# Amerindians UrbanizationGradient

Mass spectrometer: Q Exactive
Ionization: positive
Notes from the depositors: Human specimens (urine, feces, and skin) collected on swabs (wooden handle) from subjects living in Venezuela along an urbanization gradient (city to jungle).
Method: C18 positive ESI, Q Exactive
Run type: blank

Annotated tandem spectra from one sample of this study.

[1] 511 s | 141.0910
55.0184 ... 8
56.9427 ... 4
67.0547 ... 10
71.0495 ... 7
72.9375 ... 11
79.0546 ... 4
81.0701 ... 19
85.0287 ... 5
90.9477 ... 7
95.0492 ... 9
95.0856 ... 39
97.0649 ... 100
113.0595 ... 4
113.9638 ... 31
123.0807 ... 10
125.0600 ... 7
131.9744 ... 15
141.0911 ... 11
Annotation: Ion formula C8H13O2+; adduct and structure open. (p = 1.00).
Assigned peaks: 141.0911 precursor; 125.0600 C7H9O2+ loss of CH4; 123.0807 C8H11O+ loss of H2O; 113.0595 C6H9O2+ loss of C2H4; 97.0649 C6H9O+ loss of C2H4O; 95.0856 C7H11+ loss of CH2O2; 95.0492 C6H7O+ loss of C2H6O; 85.0287 C4H5O2+ loss of C4H8; 81.0701 C6H9+ loss of C2H4O2; 79.0546 C6H7+ loss of C2H6O2; 71.0495 C4H7O+ loss of C4H6O; 67.0547 C5H7+ loss of C3H6O2; 55.0184 C3H3O+ loss of C5H10O
Candidates for C8H12O2 [M+H]+, with the chance of each: ethenyl hex-2-enoate, C=COC(=O)C=CCCC, p=23%; 6-ethenoxyhex-1-en-3-one, C=COCCCC(=O)C=C, p=7%; CCCC=CC(=O)CC=O (in silico), p=5%; 5-oxooct-6-enal, CC=CC(=O)CCCC=O, p=4%; ethenyl 4-methylpent-2-enoate, C=COC(=O)C=CC(C)C, p=4%; other, p=57%

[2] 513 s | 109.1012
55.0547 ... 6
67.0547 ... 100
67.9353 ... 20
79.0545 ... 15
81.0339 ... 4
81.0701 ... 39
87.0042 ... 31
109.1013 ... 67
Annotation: Ion formula C8H13+; adduct and structure open. (p = 1.00).
Assigned peaks: 109.1013 precursor; 81.0701 C6H9+ loss of C2H4; 79.0545 C6H7+ loss of C2H6; 67.0547 C5H7+ loss of C3H6; 55.0547 C4H7+ loss of C4H6

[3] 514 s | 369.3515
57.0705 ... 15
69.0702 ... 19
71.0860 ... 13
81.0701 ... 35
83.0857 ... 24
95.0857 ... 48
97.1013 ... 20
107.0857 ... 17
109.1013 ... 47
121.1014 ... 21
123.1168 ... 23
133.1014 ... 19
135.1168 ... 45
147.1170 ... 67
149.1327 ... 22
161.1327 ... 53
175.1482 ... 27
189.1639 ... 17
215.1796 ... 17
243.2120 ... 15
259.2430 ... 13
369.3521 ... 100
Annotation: Ion formula C27H45+; adduct and structure open. Likely class: Steroids and steroid derivatives. (p = 1.00).
Assigned peaks: 369.3521 precursor; 259.2430 C19H31+; 243.2120 C18H27+; 215.1796 C16H23+; 189.1639 C14H21+; 175.1482 C13H19+; 161.1327 C12H17+; 149.1327 C11H17+; 123.1168 C9H15+; 109.1013 C8H13+; 107.0857 C8H11+; 97.1013 C7H13+; 95.0857 C7H11+; 83.0857 C6H11+; 81.0701 C6H9+; 71.0860 C5H11+; 69.0702 C5H9+; 57.0705 C4H9+

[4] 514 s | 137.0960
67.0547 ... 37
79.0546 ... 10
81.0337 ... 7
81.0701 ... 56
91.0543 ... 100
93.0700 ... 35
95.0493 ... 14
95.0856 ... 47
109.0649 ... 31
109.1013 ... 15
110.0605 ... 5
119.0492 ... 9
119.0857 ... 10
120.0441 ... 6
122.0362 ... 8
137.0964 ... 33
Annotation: Ion formula C9H13O+; adduct and structure open. (p = 1.00).
Assigned peaks: 137.0964 precursor; 119.0857 C9H11+ loss of H2O; 109.1013 C8H13+ loss of CO; 109.0649 C7H9O+ loss of C2H4; 95.0856 C7H11+ loss of C2H2O; 95.0493 C6H7O+ loss of C3H6; 93.0700 C7H9+ loss of C2H4O; 91.0543 C7H7+ loss of C2H6O; 81.0701 C6H9+ loss of C3H4O; 81.0337 C5H5O+ loss of C4H8; 79.0546 C6H7+ loss of C3H6O; 67.0547 C5H7+ loss of C4H6O

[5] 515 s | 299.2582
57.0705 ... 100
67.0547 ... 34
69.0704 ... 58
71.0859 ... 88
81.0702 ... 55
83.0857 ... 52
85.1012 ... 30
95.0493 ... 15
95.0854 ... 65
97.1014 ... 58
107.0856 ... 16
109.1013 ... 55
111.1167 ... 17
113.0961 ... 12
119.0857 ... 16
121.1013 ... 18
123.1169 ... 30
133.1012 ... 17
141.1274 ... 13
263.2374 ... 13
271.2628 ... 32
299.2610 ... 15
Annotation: Ion formula C18H35O3+; adduct and structure open. Likely class: Fatty Acyls. (p = 1.00).
Assigned peaks: 299.2610 precursor; 271.2628 C17H35O2+ loss of CO; 263.2374 C18H31O+ loss of 2 H2O; 141.1274 C9H17O+; 123.1169 C9H15+; 119.0857 C9H11+; 113.0961 C7H13O+; 111.1167 C8H15+; 109.1013 C8H13+; 107.0856 C8H11+; 97.1014 C7H13+; 95.0854 C7H11+; 95.0493 C6H7O+; 85.1012 C6H13+; 83.0857 C6H11+; 81.0702 C6H9+; 71.0859 C5H11+; 69.0704 C5H9+; 67.0547 C5H7+; 57.0705 C4H9+

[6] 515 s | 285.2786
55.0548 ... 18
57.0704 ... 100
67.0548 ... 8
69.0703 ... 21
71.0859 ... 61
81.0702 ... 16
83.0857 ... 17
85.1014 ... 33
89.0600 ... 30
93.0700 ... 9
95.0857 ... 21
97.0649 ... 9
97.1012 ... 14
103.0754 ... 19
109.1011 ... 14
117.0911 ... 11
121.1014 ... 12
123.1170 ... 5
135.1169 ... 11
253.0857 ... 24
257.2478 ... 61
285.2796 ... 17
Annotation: Ion formula C18H37O2+; adduct and structure open. Likely class: Fatty Acyls. (p = 1.00).
Assigned peaks: 285.2796 precursor; 257.2478 C16H33O2+ loss of C2H4; 123.1170 C9H15+; 117.0911 C6H13O2+; 109.1011 C8H13+; 103.0754 C5H11O2+; 97.1012 C7H13+; 97.0649 C6H9O+; 95.0857 C7H11+; 93.0700 C7H9+; 85.1014 C6H13+; 83.0857 C6H11+; 81.0702 C6H9+; 71.0859 C5H11+; 69.0703 C5H9+; 67.0548 C5H7+; 57.0704 C4H9+; 55.0548 C4H7+

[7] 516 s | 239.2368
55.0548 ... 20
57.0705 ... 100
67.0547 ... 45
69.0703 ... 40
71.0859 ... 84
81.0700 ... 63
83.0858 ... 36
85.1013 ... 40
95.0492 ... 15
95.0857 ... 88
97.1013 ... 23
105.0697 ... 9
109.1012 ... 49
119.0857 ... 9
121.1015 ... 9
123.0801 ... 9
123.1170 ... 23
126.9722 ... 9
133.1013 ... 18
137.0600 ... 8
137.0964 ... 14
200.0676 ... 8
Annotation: Ion formula C16H31O+; adduct and structure open. Likely class: Fatty Acyls. (p = 1.00).
Assigned peaks: 123.1170 C9H15+; 109.1012 C8H13+; 97.1013 C7H13+; 95.0857 C7H11+; 85.1013 C6H13+; 83.0858 C6H11+; 81.0700 C6H9+; 71.0859 C5H11+; 69.0703 C5H9+; 67.0547 C5H7+; 57.0705 C4H9+; 55.0548 C4H7+

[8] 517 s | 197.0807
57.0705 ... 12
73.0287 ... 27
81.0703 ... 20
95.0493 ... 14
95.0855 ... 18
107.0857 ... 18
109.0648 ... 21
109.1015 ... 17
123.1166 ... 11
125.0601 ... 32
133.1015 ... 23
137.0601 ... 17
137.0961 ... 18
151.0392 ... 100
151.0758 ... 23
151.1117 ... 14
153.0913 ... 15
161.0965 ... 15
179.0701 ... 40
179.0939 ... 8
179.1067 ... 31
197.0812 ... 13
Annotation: Ion C10H13O4+, likely [M+H]+ of C10H12O4; structure open. (p = 0.89).
Assigned peaks: 197.0812 precursor; 179.0701 C10H11O3+ loss of H2O; 153.0913 C9H13O2+ loss of CO2; 151.0758 C9H11O2+ loss of CH2O2; 151.0392 C8H7O3+ loss of C2H6O; 137.0601 C8H9O2+ loss of C2H4O2; 125.0601 C7H9O2+ loss of C3H4O2; 109.1015 C8H13+ loss of C2O4; 109.0648 C7H9O+ loss of C3H4O3; 107.0857 C8H11+ loss of C2H2O4; 95.0855 C7H11+; 95.0493 C6H7O+; 81.0703 C6H9+; 73.0287 C3H5O2+; 57.0705 C4H9+
